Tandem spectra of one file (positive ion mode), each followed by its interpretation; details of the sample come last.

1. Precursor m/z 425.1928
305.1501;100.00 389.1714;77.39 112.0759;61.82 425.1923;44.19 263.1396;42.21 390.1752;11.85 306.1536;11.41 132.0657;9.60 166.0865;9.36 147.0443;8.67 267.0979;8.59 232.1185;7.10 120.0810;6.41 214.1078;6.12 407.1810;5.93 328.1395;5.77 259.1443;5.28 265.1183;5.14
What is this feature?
C20H29N2O8+; most likely C20H28N2O8 as [M+H]+. No structure assigned. Likely class: Carboxylic acids and derivatives. (p = 0.98). It comes off at 1.9 min.
Peak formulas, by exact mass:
  425.1923: C20H29N2O8+ precursor
  407.1810: C20H27N2O7+ (loss of H2O)
  389.1714: C20H25N2O6+ (loss of 2 H2O)
  328.1395: C15H22NO7+ (loss of C5H7NO)
  305.1501: C16H21N2O4+
  267.0979: C12H15N2O5+
  265.1183: C13H17N2O4+
  263.1396: C14H19N2O3+
  259.1443: C15H19N2O2+
  232.1185: C10H18NO5+
  214.1078: C10H16NO4+
  166.0865: C9H12NO2+
  147.0443: C9H7O2+
  132.0657: C5H10NO3+
  112.0759: C6H10NO+

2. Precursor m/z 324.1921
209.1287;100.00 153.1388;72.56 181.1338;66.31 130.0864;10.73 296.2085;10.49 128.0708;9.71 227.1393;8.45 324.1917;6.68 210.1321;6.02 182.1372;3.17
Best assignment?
C16H26N3O4+; most likely C16H25N3O4 as [M+H]+. No structure assigned. (p = 0.98). It comes off at 1.9 min.
Peak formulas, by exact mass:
  324.1917: C16H26N3O4+ precursor
  227.1393: C11H19N2O3+ (loss of C5H7NO)
  209.1287: C11H17N2O2+
  181.1338: C10H17N2O+
  153.1388: C9H17N2+
  130.0864: C6H12NO2+
  128.0708: C6H10NO2+

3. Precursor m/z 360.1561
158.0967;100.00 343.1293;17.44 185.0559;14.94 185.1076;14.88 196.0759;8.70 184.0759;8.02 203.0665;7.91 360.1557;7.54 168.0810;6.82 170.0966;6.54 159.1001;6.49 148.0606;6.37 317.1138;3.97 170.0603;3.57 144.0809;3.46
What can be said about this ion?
C18H22N3O5+; most likely C18H21N3O5 as [M+H]+. No structure assigned. (p = 1.00). It comes off at 2.1 min.
Peak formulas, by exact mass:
  360.1557: C18H22N3O5+ precursor
  343.1293: C18H19N2O5+ (loss of NH3)
  203.0665: C7H11N2O5+
  196.0759: C13H10NO+
  185.1076: C12H13N2+
  185.0559: C7H9N2O4+
  184.0759: C12H10NO+
  170.0966: C12H12N+
  168.0810: C12H10N+
  158.0967: C11H12N+
  148.0606: C5H10NO4+
Chance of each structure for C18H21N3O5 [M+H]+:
  CC1NC(C(=O)NC(CCC(=O)O)C(=O)O)Cc2c1[nH]c1ccccc21 (in silico) 0.14
  something else 0.86

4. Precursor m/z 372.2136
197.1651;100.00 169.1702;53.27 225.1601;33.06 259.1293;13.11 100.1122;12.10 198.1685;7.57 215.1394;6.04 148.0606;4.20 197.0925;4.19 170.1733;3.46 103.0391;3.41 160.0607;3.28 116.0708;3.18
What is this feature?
C17H30N3O6+; most likely C17H29N3O6 as [M+H]+. No structure assigned. (p = 0.96). It comes off at 2.1 min.
Peak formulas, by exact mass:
  259.1293: C11H19N2O5+
  225.1601: C12H21N2O2+
  215.1394: C10H19N2O3+
  197.1651: C11H21N2O+
  197.0925: C9H13N2O3+
  169.1702: C10H21N2+
  148.0606: C5H10NO4+
  100.1122: C6H14N+

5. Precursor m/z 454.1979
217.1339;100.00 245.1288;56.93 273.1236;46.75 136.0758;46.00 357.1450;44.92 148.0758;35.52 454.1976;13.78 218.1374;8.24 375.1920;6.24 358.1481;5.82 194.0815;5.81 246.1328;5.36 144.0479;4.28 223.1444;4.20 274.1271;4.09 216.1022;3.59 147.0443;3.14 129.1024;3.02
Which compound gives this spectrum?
C24H28N3O6+; most likely C24H27N3O6 as [M+H]+. No structure assigned. (p = 0.97). It comes off at 2.1 min.
Peak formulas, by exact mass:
  454.1976: C24H28N3O6+ precursor
  357.1450: C19H21N2O5+ (loss of C5H7NO)
  273.1236: C15H17N2O3+
  245.1288: C14H17N2O2+
  223.1444: C12H19N2O2+
  217.1339: C13H17N2O+
  194.0815: C10H12NO3+
  148.0758: C9H10NO+
  136.0758: C8H10NO+

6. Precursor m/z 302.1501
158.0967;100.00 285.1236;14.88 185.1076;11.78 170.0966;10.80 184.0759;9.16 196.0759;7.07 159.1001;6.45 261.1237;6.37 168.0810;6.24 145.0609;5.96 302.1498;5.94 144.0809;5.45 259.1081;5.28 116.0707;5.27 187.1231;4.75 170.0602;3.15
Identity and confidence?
C16H20N3O3+; most likely C16H19N3O3 as [M+H]+. No structure assigned. (p = 1.00). It comes off at 2.1 min.
Peak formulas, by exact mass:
  302.1498: C16H20N3O3+ precursor
  285.1236: C16H17N2O3+ (loss of NH3)
  261.1237: C14H17N2O3+ (loss of C2H3N)
  259.1081: C14H15N2O3+ (loss of C2H5N)
  196.0759: C13H10NO+
  187.1231: C12H15N2+
  185.1076: C12H13N2+
  184.0759: C12H10NO+
  170.0966: C12H12N+
  168.0810: C12H10N+
  158.0967: C11H12N+
  145.0609: C5H9N2O3+
  144.0809: C10H10N+
  116.0707: C5H10NO2+
Chance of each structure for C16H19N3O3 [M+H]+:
  CC(NC(=O)C1Cc2c([nH]c3ccccc23)C(C)N1)C(=O)O (in silico) 0.16
  something else 0.84

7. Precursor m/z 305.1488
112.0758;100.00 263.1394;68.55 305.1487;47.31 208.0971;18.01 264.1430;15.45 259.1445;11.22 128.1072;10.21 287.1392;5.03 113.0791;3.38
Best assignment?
C16H21N2O4+; most likely C16H20N2O4 as [M+H]+. No structure assigned. Likely class: Carboxylic acids and derivatives. (p = 0.91). It comes off at 2.1 min.
Peak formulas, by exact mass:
  305.1487: C16H21N2O4+ precursor
  287.1392: C16H19N2O3+ (loss of H2O)
  263.1394: C14H19N2O3+ (loss of C2H2O)
  259.1445: C15H19N2O2+ (loss of CH2O2)
  208.0971: C11H14NO3+ (loss of C5H7NO)
  128.1072: C7H14NO+
  112.0758: C6H10NO+
Chance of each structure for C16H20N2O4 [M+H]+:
  CC(=O)N1CCCC1C(=O)NC(Cc1ccccc1)C(=O)O 0.22
  CC(=O)NC(Cc1ccccc1)C(=O)N1CCCC1C(=O)O 0.04
  something else 0.74

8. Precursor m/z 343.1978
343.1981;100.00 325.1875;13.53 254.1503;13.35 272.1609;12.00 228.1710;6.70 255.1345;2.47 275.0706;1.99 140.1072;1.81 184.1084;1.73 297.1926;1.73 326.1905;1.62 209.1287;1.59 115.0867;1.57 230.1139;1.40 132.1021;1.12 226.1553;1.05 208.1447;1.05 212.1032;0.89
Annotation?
Best ion formula, uncertain: C15H27N4O5+. (p = 0.81). It comes off at 2.1 min.
Peak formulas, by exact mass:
  343.1981: C15H27N4O5+ precursor
  325.1875: C15H25N4O4+ (loss of H2O)
  297.1926: C14H25N4O3+ (loss of CH2O2)
  272.1609: C12H22N3O4+ (loss of C3H5NO)
  255.1345: C12H19N2O4+ (loss of C3H8N2O)
  254.1503: C12H20N3O3+ (loss of C3H7NO2)
  230.1139: C9H16N3O4+
  228.1710: C11H22N3O2+
  226.1553: C11H20N3O2+
  212.1032: C9H14N3O3+
  209.1287: C11H17N2O2+
  208.1447: C11H18N3O+
  184.1084: C8H14N3O2+
  140.1072: C8H14NO+
  132.1021: C6H14NO2+
  115.0867: C5H11N2O+

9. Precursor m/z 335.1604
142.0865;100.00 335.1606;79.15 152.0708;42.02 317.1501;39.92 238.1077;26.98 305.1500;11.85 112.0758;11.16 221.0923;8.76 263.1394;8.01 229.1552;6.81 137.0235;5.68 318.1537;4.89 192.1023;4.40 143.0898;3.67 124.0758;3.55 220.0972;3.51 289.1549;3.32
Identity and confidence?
C17H23N2O5+; most likely C17H22N2O5 as [M+H]+. No structure assigned. Likely class: Carboxylic acids and derivatives. (p = 0.99). It comes off at 2.1 min.
Peak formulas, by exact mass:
  335.1606: C17H23N2O5+ precursor
  317.1501: C17H21N2O4+ (loss of H2O)
  305.1500: C16H21N2O4+ (loss of CH2O)
  263.1394: C14H19N2O3+ (loss of C3H4O2)
  238.1077: C12H16NO4+ (loss of C5H7NO)
  221.0923: C11H13N2O3+
  192.1023: C11H14NO2+
  152.0708: C8H10NO2+
  142.0865: C7H12NO2+
  137.0235: C7H5O3+
  112.0758: C6H10NO+

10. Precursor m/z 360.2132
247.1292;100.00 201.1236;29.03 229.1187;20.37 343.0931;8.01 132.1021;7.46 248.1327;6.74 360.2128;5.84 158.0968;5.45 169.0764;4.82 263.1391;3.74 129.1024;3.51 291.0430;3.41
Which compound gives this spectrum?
C16H30N3O6+; most likely C16H29N3O6 as [M+H]+. No structure assigned. (p = 0.97). It comes off at 2.2 min.
Peak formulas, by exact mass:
  360.2128: C16H30N3O6+ precursor
  247.1292: C10H19N2O5+
  229.1187: C10H17N2O4+
  201.1236: C9H17N2O3+
  169.0764: C11H9N2+
  158.0968: C11H12N+
  132.1021: C6H14NO2+

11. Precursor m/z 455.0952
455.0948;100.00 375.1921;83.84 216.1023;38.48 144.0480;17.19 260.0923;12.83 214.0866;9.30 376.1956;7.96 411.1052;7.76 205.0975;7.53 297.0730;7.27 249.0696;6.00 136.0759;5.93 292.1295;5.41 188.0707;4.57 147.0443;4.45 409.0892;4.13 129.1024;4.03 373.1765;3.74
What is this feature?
Not annotated. It comes off at 2.2 min.

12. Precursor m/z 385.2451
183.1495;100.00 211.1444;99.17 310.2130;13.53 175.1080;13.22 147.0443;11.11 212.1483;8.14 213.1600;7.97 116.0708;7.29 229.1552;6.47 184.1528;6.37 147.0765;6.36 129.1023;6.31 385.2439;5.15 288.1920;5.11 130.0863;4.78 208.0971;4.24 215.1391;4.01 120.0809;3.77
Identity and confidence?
C18H33N4O5+; most likely C18H32N4O5 as [M+H]+. No structure assigned. Likely class: Polypeptides. (p = 0.94). It comes off at 2.2 min.
Peak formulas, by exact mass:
  385.2439: C18H33N4O5+ precursor
  310.2130: C16H28N3O3+ (loss of C2H5NO2)
  288.1920: C13H26N3O4+ (loss of C5H7NO)
  229.1552: C11H21N2O3+
  215.1391: C10H19N2O3+
  213.1600: C11H21N2O2+
  211.1444: C11H19N2O2+
  208.0971: C11H14NO3+
  183.1495: C10H19N2O+
  175.1080: C7H15N2O3+
  147.0765: C5H11N2O3+
  147.0443: C9H7O2+
  130.0863: C6H12NO2+
  129.1023: C6H13N2O+
  116.0708: C5H10NO2+
Chance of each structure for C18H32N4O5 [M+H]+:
  CCC(C)C(NC(=O)C1CCCN1)C(=O)NC(C(=O)NCC(=O)O)C(C)C (in silico) 0.08
  CC(C)CC(NC(=O)C1CCCN1)C(=O)NC(C(=O)NCC(=O)O)C(C)C (in silico) 0.07
  something else 0.85

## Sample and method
Sample origin: Brevibacillus sp. BC25
Acquired on: Q Exactive
Study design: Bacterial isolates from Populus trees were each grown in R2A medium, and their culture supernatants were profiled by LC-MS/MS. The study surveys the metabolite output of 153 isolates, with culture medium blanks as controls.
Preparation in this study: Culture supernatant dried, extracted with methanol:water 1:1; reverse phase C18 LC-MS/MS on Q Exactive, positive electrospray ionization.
Material: culture supernatant
Method: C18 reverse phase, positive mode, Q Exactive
Strain: Brevibacillus sp. BC25
Medium: R2A
Extract: methanol-water (1:1)
Title: Populus trees 153 microbial isolates
